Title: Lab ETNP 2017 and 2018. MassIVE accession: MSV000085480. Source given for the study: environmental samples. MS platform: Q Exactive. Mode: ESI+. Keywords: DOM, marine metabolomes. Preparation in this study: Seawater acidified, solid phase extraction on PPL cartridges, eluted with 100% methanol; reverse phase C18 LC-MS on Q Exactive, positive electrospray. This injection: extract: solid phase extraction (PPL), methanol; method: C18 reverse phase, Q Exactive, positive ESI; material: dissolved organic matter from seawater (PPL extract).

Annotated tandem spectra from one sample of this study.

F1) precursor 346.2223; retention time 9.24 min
[81.0700]=28 C6H9+ | [95.0855]=38 C7H11+ | [97.0648]=30 C6H9O+ | [99.0440]=25 C5H7O2+ | [99.0804]=26 C6H11O+ | [109.0648]=26 C7H9O+ | [109.1012]=33 C8H13+ | [113.0597]=87 C6H9O2+ | [118.0862]=49 C5H12NO2+ | [127.0753]=58 C7H11O2+ | [146.0812]=100 C6H12NO3+ | [227.2006]=83 C14H27O2+ | [247.1328]=30 C15H19O3+ loss of C2H13NO3 | [279.1593]=28 C16H23O4+ loss of CH9NO2
What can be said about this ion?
Best ion formula, uncertain: C17H32NO6+. Estimated probability 0.88.

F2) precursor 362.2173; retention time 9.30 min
[85.0649]=29 C5H9O+ | [93.0699]=16 C7H9+ | [95.0492]=15 C6H7O+ | [95.0855]=29 C7H11+ | [97.0648]=100 C6H9O+ | [99.0441]=94 C5H7O2+ | [101.0597]=45 C5H9O2+ | [109.1012]=31 C8H13+ | [111.0805]=40 C7H11O+ | [113.0597]=48 C6H9O2+ | [115.0754]=22 C6H11O2+ | [123.0805]=30 | [131.0704]=18 C6H11O3+ | [137.0961]=16
What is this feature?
C17H32NO7+; most likely C17H28O7 as [M+NH4]+. No structure assigned. Estimated probability 0.77.

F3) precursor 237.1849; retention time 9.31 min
[95.0856]=59 C7H11+ | [107.0856]=49 C8H11+ | [109.1012]=77 C8H13+ | [111.0805]=28 C7H11O+ | [121.1012]=62 | [137.0961]=69 | [151.1118]=44 C10H15O+ loss of C5H10O | [161.1326]=48 C12H17+ loss of C3H8O2 | [175.1482]=27 C13H19+ loss of C2H6O2 | [177.1276]=32 C12H17O+ loss of C3H8O | [177.1638]=51 C13H21+ loss of C2H4O2 | [179.1431]=59 C12H19O+ loss of C3H6O | [219.1745]=54 C15H23O+ loss of H2O | [237.1850]=100 C15H25O2+ (precursor)
Identity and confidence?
Composition C15H25O2+; not identified further. Likely class: Prenol lipids. Estimated probability 1.00.

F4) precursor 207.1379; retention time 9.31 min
[95.0855]=64 C7H11+ | [105.0699]=36 C8H9+ | [107.0855]=73 C8H11+ | [109.1012]=68 C8H13+ loss of C5H6O2 | [119.0855]=84 C9H11+ loss of C4H8O2 | [121.1011]=55 | [133.1012]=68 | [147.1168]=70 C11H15+ loss of C2H4O2 | [149.1325]=62 C11H17+ loss of C2H2O2 | [161.1325]=100 C12H17+ loss of CH2O2 | [175.1118]=41 C12H15O+ loss of CH4O | [179.1430]=45 C12H19O+ loss of CO | [189.1637]=86 | [207.1383]=68 C13H19O2+ (precursor)
Annotation?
Composition C13H19O2+; not identified further. Estimated probability 1.00.

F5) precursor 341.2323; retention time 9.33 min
[95.0855]=57 C7H11+ | [109.1012]=88 C8H13+ | [137.0960]=81 | [149.1325]=65 C11H17+ | [151.1118]=39 C10H15O+ | [151.1481]=44 C11H19+ | [155.1066]=43 C9H15O2+ | [177.1273]=64 C12H17O+ | [235.2056]=46 C16H27O+ | [269.1900]=52 C19H25O+ loss of H8O4 | [277.2162]=58 C18H29O2+ loss of CH2O2 + H2O | [287.2005]=100 C19H27O2+ loss of 3 H2O | [295.2267]=47 C18H31O3+ loss of CH2O2 | [305.2110]=83 C19H29O3+ loss of 2 H2O
Annotation?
Composition C19H33O5+; not identified further. Estimated probability 0.92.

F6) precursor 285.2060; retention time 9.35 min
[83.0856]=14 C6H11+ | [95.0855]=20 C7H11+ | [97.1012]=38 C7H13+ | [109.1012]=34 C8H13+ | [111.1168]=47 C8H15+ | [123.1168]=14 | [137.0961]=20 | [147.1168]=17 C11H15+ | [151.1117]=20 C10H15O+ | [155.1066]=31 C9H15O2+ | [163.1480]=17 C12H19+ | [203.1794]=57 C15H23+ loss of CH6O4 | [221.1900]=100 C15H25O+ loss of CH2O2 + H2O | [285.2061]=17 C16H29O4+ (precursor)
What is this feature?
Composition C16H29O4+; not identified further. Estimated probability 0.99.

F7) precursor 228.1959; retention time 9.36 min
[81.0699]=39 C6H9+ | [83.0855]=32 C6H11+ | [93.0698]=12 C7H9+ | [95.0854]=100 C7H11+ | [97.1010]=26 C7H13+ | [109.1011]=62 C8H13+ | [111.0803]=10 C7H11O+ | [119.0854]=17 C9H11+ | [133.1010]=21 | [147.1166]=11 C11H15+ loss of C2H11NO2 | [151.1479]=9 C11H19+ loss of C2H7NO2 | [175.1479]=58 C13H19+ loss of 2 H2O + NH3 | [193.1585]=22 C13H21O+ loss of H2O + NH3 | [228.1957]=9 C13H26NO2+ (precursor)
Which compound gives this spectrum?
Composition C13H26NO2+; not identified further. Likely class: Fatty Acyls. Estimated probability 1.00.

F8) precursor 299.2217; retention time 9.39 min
[81.0700]=39 C6H9+ | [83.0856]=34 C6H11+ | [95.0855]=92 C7H11+ | [97.1012]=29 C7H13+ | [107.0855]=47 C8H11+ | [109.1012]=100 C8H13+ | [121.1011]=41 | [123.1167]=50 | [135.1167]=42 C10H15+ | [137.1324]=55 C10H17+ | [177.1637]=37 C13H21+ | [193.1951]=22 C14H25+ | [217.1952]=57 C16H25+ loss of CH6O4 | [253.2162]=27 C16H29O2+ loss of CH2O2
What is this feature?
C17H31O4+; most likely C17H30O4 as [M+H]+. No structure assigned. Estimated probability 0.85.

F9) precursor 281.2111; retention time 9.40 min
[81.0700]=37 C6H9+ | [95.0855]=100 C7H11+ | [107.0855]=58 C8H11+ | [109.1012]=92 C8H13+ | [121.1012]=60 | [123.0804]=43 | [123.1168]=44 | [133.1012]=39 | [135.1168]=55 C10H15+ | [149.1326]=48 C11H17+ | [151.1118]=47 C10H15O+ | [245.1900]=37 C17H25O+ loss of 2 H2O | [263.2006]=62 C17H27O2+ loss of H2O | [281.2110]=48 C17H29O3+ (precursor)
Which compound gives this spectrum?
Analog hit: 1-methyl-4-(6-methylhept-5-en-2-yl)-2,3-dioxabicyclo[2.2.2]oct-5-ene | CC(C)=CCCC(C)C12C=CC(C)(CC1)OO2 | [M+H]+ | delta +44.0262 | +C2H4O. So [M+H]+ of C17H28O3. Treat the relationship as a lead only.

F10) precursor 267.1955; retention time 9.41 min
[81.0700]=44 C6H9+ | [95.0855]=86 C7H11+ | [97.1012]=47 C7H13+ | [107.0855]=48 C8H11+ | [109.1012]=100 C8H13+ | [121.1012]=56 | [123.0804]=41 | [123.1168]=47 | [133.1012]=41 | [137.0961]=63 | [151.1118]=41 C10H15O+ | [203.1795]=46 C15H23+ loss of CH2O2 + H2O | [249.1851]=40 C16H25O2+ loss of H2O | [267.1957]=44 C16H27O3+ (precursor)
What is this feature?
Composition C16H27O3+; not identified further. Estimated probability 0.97.

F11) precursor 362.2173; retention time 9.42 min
[85.0649]=24 C5H9O+ | [93.0699]=15 C7H9+ | [95.0491]=15 C6H7O+ | [95.0855]=21 C7H11+ | [97.0648]=78 C6H9O+ | [99.0441]=100 C5H7O2+ | [101.0597]=33 C5H9O2+ | [109.1012]=20 C8H13+ | [111.0804]=32 C7H11O+ | [113.0597]=50 C6H9O2+ | [115.0754]=14 C6H11O2+ | [123.0804]=25 | [131.0703]=16 C6H11O3+ | [157.0861]=13 C8H13O3+
Best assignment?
C17H32NO7+; most likely C17H28O7 as [M+NH4]+. No structure assigned. Estimated probability 0.76.

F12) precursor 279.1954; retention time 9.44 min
[95.0855]=70 C7H11+ | [107.0855]=64 C8H11+ | [109.1012]=100 C8H13+ | [119.0855]=41 C9H11+ | [121.1012]=45 | [123.0804]=38 | [123.1168]=38 | [135.1168]=43 C10H15+ | [137.0961]=40 | [163.1117]=40 C11H15O+ | [175.1482]=39 C13H19+ | [219.0571]=52 | [261.1849]=51 C17H25O2+ loss of H2O | [279.1952]=61 C17H27O3+ (precursor)
Best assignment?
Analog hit: 5-hydroxyculmorin | CC1(C)C(O)CCC2(C)C3C(O)CC2(C)C(O)C31 | [M+H-H2O]+ | delta +42.0106 | +C2H2O. Ion formula C17H27O3+. The formula is firmer than the structure.

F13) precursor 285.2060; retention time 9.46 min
[81.0700]=35 C6H9+ | [95.0854]=69 C7H11+ | [107.0854]=37 C8H11+ | [109.1011]=52 C8H13+ | [119.0855]=31 C9H11+ | [121.1011]=100 | [137.0960]=31 | [175.1480]=33 C13H19+ | [203.1793]=60 C15H23+ loss of CH6O4 | [213.1636]=48 C16H21+ loss of H8O4 | [221.1898]=71 C15H25O+ loss of CH2O2 + H2O | [231.1743]=50 C16H23O+ loss of 3 H2O | [249.1848]=94 C16H25O2+ loss of 2 H2O | [285.2062]=52 C16H29O4+ (precursor)
Which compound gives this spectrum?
Composition C16H29O4+; not identified further. Estimated probability 1.00.

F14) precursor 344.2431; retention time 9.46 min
[95.0855]=83 C7H11+ | [107.0855]=53 C8H11+ | [109.1012]=93 C8H13+ | [113.0597]=100 C6H9O2+ | [121.1012]=67 | [123.0804]=47 | [123.1168]=72 | [135.1167]=51 C10H15+ | [137.0961]=52 | [151.1118]=79 C10H15O+ | [153.0910]=46 C9H13O2+ | [277.1798]=54 C17H25O3+ loss of CH9NO2 | [295.1904]=44 C17H27O4+ loss of CH7NO | [327.2165]=54 C18H31O5+ loss of NH3
Identity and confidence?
Composition C18H34NO5+; not identified further. Estimated probability 1.00.

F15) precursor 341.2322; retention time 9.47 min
[81.0700]=28 C6H9+ | [95.0855]=54 C7H11+ | [107.0856]=41 C8H11+ | [109.1012]=100 C8H13+ | [121.0625]=23 | [121.1012]=42 | [123.0805]=24 | [123.1168]=28 | [135.1168]=33 C10H15+ | [137.0574]=41 | [149.1326]=29 C11H17+ | [277.2163]=36 C18H29O2+ loss of CH2O2 + H2O | [287.2009]=27 C19H27O2+ loss of 3 H2O | [305.2114]=51 C19H29O3+ loss of 2 H2O
What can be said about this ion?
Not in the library, but it fragments like Acaranoic acid (CCCCCCCCCCC1CC(C(=O)O)C(C)C(=O)O1) offset by +42.0106 = +C2H2O. Formula C19H32O5, [M+H]+. The formula is firmer than the structure.

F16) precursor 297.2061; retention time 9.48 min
[81.0700]=25 C6H9+ | [83.0857]=24 C6H11+ | [95.0855]=55 C7H11+ | [107.0855]=36 C8H11+ | [109.1012]=63 C8H13+ | [111.0441]=26 C6H7O2+ | [121.1012]=30 | [123.0804]=28 | [123.1168]=28 | [135.1168]=100 C10H15+ | [149.1325]=28 C11H17+ | [261.1850]=36 C17H25O2+ loss of 2 H2O | [279.1954]=20 C17H27O3+ loss of H2O | [297.2059]=26 C17H29O4+ (precursor)
Which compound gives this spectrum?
Composition C17H29O4+; not identified further. Estimated probability 0.97.

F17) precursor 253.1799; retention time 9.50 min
[95.0491]=16 | [95.0855]=18 C7H11+ | [107.0855]=14 C8H11+ | [109.1012]=17 C8H13+ | [119.0856]=15 C9H11+ | [121.1012]=14 | [123.0804]=15 | [137.0961]=12 | [175.1482]=12 C13H19+ loss of C2H6O3 | [179.1067]=12 C11H15O2+ loss of C4H10O | [197.1172]=100 C11H17O3+ loss of C4H8 | [221.1537]=11 | [235.1695]=12 C15H23O2+ loss of H2O | [253.1801]=43 C15H25O3+ (precursor)
Annotation?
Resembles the [M+H]+ spectrum of Nootkatone (C=C(C)C1CCC2=CC(=O)CC(C)C2(C)C1, m/z 219.1743); the precursor differs by +H2O2. Likely C15H24O3, observed as [M+H]+. The link is tentative.

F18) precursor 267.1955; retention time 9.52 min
[81.0701]=51 C6H9+ | [83.0857]=36 C6H11+ | [93.0699]=35 C7H9+ | [95.0855]=100 C7H11+ | [107.0855]=62 C8H11+ | [109.1012]=95 C8H13+ | [119.0856]=37 C9H11+ | [121.1012]=66 | [123.0805]=60 | [123.1168]=49 | [133.1012]=46 | [135.1168]=48 C10H15+ | [137.0961]=40 | [249.1850]=62 C16H25O2+ loss of H2O
Which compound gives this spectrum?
Composition C16H27O3+; not identified further. Estimated probability 0.97.

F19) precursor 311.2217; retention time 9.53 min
[81.0700]=34 C6H9+ | [83.0856]=52 C6H11+ | [95.0855]=65 C7H11+ | [107.0856]=57 C8H11+ | [109.1012]=100 C8H13+ | [119.0856]=35 C9H11+ | [121.1012]=58 | [123.0804]=38 | [123.1168]=62 | [125.0961]=42 C8H13O+ | [135.1168]=36 C10H15+ | [149.1325]=71 C11H17+ | [251.2007]=46 C16H27O2+ loss of C2H4O2 | [293.2112]=29 C18H29O3+ loss of H2O
What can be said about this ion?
Composition C18H31O4+; not identified further. Estimated probability 1.00.

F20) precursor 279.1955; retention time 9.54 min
[81.0700]=40 C6H9+ | [95.0855]=75 C7H11+ | [107.0855]=65 C8H11+ | [109.1012]=100 C8H13+ | [119.0855]=33 C9H11+ | [121.1012]=56 | [123.0804]=39 | [123.1168]=57 | [135.1168]=54 C10H15+ | [137.0961]=42 | [163.1117]=54 C11H15O+ | [219.0571]=75 | [261.1851]=38 C17H25O2+ loss of H2O | [279.1953]=79 C17H27O3+ (precursor)
What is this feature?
Composition C17H27O3+; not identified further. Estimated probability 1.00.

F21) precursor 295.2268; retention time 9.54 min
[81.0701]=29 C6H9+ | [95.0856]=70 C7H11+ | [97.0648]=61 C6H9O+ | [99.0805]=28 C6H11O+ | [107.0856]=39 C8H11+ | [109.1012]=70 C8H13+ | [119.0856]=21 C9H11+ | [121.1012]=40 | [123.0804]=100 | [123.1168]=34 | [135.1168]=23 C10H15+ | [137.0961]=27 | [149.0234]=89 | [149.1326]=23 C11H17+
Which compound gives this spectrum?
Composition C18H31O3+; not identified further. Estimated probability 1.00.

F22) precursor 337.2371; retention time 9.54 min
[95.0855]=40 C7H11+ | [107.0856]=30 C8H11+ | [109.0648]=22 C7H9O+ | [109.1012]=49 C8H13+ | [113.0597]=24 | [121.1012]=37 | [123.0804]=45 | [123.1168]=24 | [133.1013]=22 | [135.1168]=21 C10H15+ | [137.0962]=20 | [301.2163]=20 C20H29O2+ loss of 2 H2O | [319.2266]=30 C20H31O3+ loss of H2O | [337.2357]=100 C20H33O4+ (precursor)
What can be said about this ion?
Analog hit: FA 18:2;O3 | [M+H-2H2O]+ | delta +44.0262 | +C2H4O. That gives C20H33O4+. Treat the relationship as a lead only.

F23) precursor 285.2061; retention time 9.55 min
[81.0700]=32 C6H9+ | [83.0856]=29 C6H11+ | [95.0856]=61 C7H11+ | [107.0856]=33 C8H11+ | [109.1012]=61 C8H13+ | [121.1012]=33 | [123.1168]=34 | [133.1012]=24 | [135.1169]=23 C10H15+ | [137.0961]=24 | [203.1796]=27 C15H23+ loss of CH6O4 | [221.1900]=37 C15H25O+ loss of CH2O2 + H2O | [249.1850]=60 C16H25O2+ loss of 2 H2O | [285.2048]=100 C16H29O4+ (precursor)
What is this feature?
Composition C16H29O4+; not identified further. Estimated probability 1.00.

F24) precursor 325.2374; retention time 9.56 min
[81.0701]=43 C6H9+ | [95.0855]=100 C7H11+ | [97.0648]=51 C6H9O+ | [99.0804]=47 C6H11O+ | [107.0855]=57 C8H11+ | [109.1012]=98 C8H13+ | [121.1012]=80 | [123.0804]=65 | [123.1168]=49 | [135.1168]=47 C10H15+ | [137.0961]=38 | [167.1067]=35 C10H15O2+ | [195.1017]=43 C11H15O3+ | [279.1956]=45 C17H27O3+ loss of C2H6O
Annotation?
Composition C19H33O4+; not identified further. Estimated probability 1.00.

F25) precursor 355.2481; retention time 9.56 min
[81.0701]=36 C6H9+ | [95.0856]=70 C7H11+ | [107.0856]=54 C8H11+ | [109.1013]=100 C8H13+ | [113.0597]=43 C6H9O2+ | [121.1013]=58 | [123.0805]=50 | [123.1169]=45 | [133.1012]=32 | [135.1168]=41 C10H15+ | [137.0962]=38 | [149.1326]=35 C11H17+ | [291.2320]=34 C19H31O2+ loss of CH2O2 + H2O | [319.2272]=48 C20H31O3+ loss of 2 H2O
What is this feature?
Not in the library, but it fragments like 6-Oxocativic acid (CC1=CC(=O)C2C(C)(C)CCCC2(C)C1CCC(C)CC(=O)O) offset by +34.0055 = +H2O2. So [M+H]+ of C20H34O5. The formula is firmer than the structure.

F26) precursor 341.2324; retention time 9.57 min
[81.0700]=37 C6H9+ | [83.0857]=34 C6H11+ | [95.0855]=74 C7H11+ | [107.0856]=55 C8H11+ | [109.1012]=100 C8H13+ | [113.0597]=37 C6H9O2+ | [121.1012]=59 | [123.0804]=40 | [123.1168]=47 | [135.1168]=49 C10H15+ | [149.1326]=34 C11H17+ | [277.2170]=34 C18H29O2+ loss of CH2O2 + H2O | [305.2117]=34 C19H29O3+ loss of 2 H2O | [341.2314]=36 C19H33O5+ (precursor)
Best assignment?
Composition C19H33O5+; not identified further. Estimated probability 0.99.

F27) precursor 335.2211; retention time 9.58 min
[81.0700]=9 C6H9+ | [95.0855]=18 C7H11+ | [107.0855]=15 C8H11+ | [109.1012]=24 C8H13+ | [119.0856]=9 C9H11+ | [121.1012]=15 | [123.0804]=15 | [123.1167]=8 | [133.1012]=8 | [135.1168]=9 C10H15+ | [137.0961]=11 | [149.1325]=9 C11H17+ | [317.2111]=15 C20H29O3+ loss of H2O | [335.2198]=100 C20H31O4+ (precursor)
Identity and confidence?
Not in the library, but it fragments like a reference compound (CC1=C(CCC(C)CC(=O)O)C2(C)CCCC(C)(C)C2C(=O)C1) offset by +13.9793 = +O -H2. Likely C20H30O4, observed as [M+H]+. Suggests CH2 oxidized to a carbonyl. Treat the relationship as a lead only.

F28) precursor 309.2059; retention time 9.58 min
[81.0700]=40 C6H9+ | [95.0855]=77 C7H11+ | [107.0855]=64 C8H11+ | [109.1012]=93 C8H13+ | [119.0856]=38 C9H11+ | [121.1012]=73 | [123.0805]=97 | [123.1168]=54 | [135.1168]=57 C10H15+ | [137.0961]=44 | [251.1629]=41 | [273.1848]=39 C18H25O2+ loss of 2 H2O | [291.1956]=52 C18H27O3+ loss of H2O | [309.2043]=100 C18H29O4+ (precursor)
Which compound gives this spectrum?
Composition C18H29O4+; not identified further. Estimated probability 0.98.

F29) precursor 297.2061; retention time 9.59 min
[81.0700]=34 C6H9+ | [83.0856]=26 C6H11+ | [93.0699]=22 C7H9+ | [95.0855]=71 C7H11+ | [107.0856]=41 C8H11+ | [109.1012]=100 C8H13+ | [111.0805]=27 C7H11O+ | [121.1012]=56 | [123.0804]=30 | [123.1168]=49 | [125.0961]=26 | [135.1168]=33 C10H15+ | [137.0962]=19 | [149.1325]=26 C11H17+
Annotation?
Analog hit: FA 17:2;O | [M+H-H2O]+ | delta +31.9898 | +O2. That gives C17H29O4+. The formula is firmer than the structure.

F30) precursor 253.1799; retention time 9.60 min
[95.0856]=62 C7H11+ | [107.0856]=48 C8H11+ | [109.1013]=100 C8H13+ | [119.0856]=44 C9H11+ | [121.1012]=44 | [123.0805]=38 | [123.1168]=32 | [133.1012]=41 | [137.0962]=74 | [149.1326]=34 C11H17+ | [175.1481]=37 C13H19+ loss of C2H6O3 | [179.1068]=37 C11H15O2+ loss of C4H10O | [195.1380]=43 C12H19O2+ loss of C3H6O | [253.1803]=53 C15H25O3+ (precursor)
Identity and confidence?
Composition C15H25O3+; not identified further. Estimated probability 1.00.

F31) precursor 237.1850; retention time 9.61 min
[81.0700]=48 C6H9+ | [83.0857]=38 C6H11+ | [95.0855]=97 C7H11+ | [107.0856]=69 C8H11+ | [109.1012]=90 C8H13+ | [111.0804]=56 C7H11O+ | [121.1012]=100 | [123.1168]=57 | [135.1168]=52 C10H15+ | [161.1325]=55 C12H17+ loss of C3H8O2 | [177.1638]=54 C13H21+ loss of C2H4O2 | [195.1742]=39 C13H23O+ loss of C2H2O | [219.1744]=39 C15H23O+ loss of H2O | [237.1849]=59 C15H25O2+ (precursor)
Best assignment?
Composition C15H25O2+; not identified further. Likely class: Prenol lipids. Estimated probability 1.00.

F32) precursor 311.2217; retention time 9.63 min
[95.0855]=74 C7H11+ | [107.0855]=52 C8H11+ | [109.1012]=100 C8H13+ | [121.1012]=55 | [123.0804]=47 | [123.1168]=51 | [135.1168]=39 C10H15+ | [137.0962]=41 | [149.1326]=40 C11H17+ | [175.1481]=52 C13H19+ | [193.1587]=45 C13H21O+ | [195.1379]=42 C12H19O2+ | [275.2009]=81 C18H27O2+ loss of 2 H2O | [293.2112]=52 C18H29O3+ loss of H2O
What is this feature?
Composition C18H31O4+; not identified further. Estimated probability 1.00.

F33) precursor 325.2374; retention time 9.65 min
[83.0856]=36 C6H11+ | [95.0855]=47 C7H11+ | [97.1012]=49 C7H13+ | [107.0855]=40 C8H11+ | [109.1012]=100 C8H13+ | [111.0441]=64 C6H7O2+ | [121.1012]=53 | [123.1168]=45 | [125.0961]=34 C8H13O+ | [149.1325]=32 C11H17+ | [177.1274]=24 C12H17O+ | [261.2213]=28 C18H29O+ loss of CH2O2 + H2O | [279.2318]=47 C18H31O2+ loss of CH2O2 | [289.2159]=31 C19H29O2+ loss of 2 H2O
Identity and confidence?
Composition C19H33O4+; not identified further. Estimated probability 0.99.
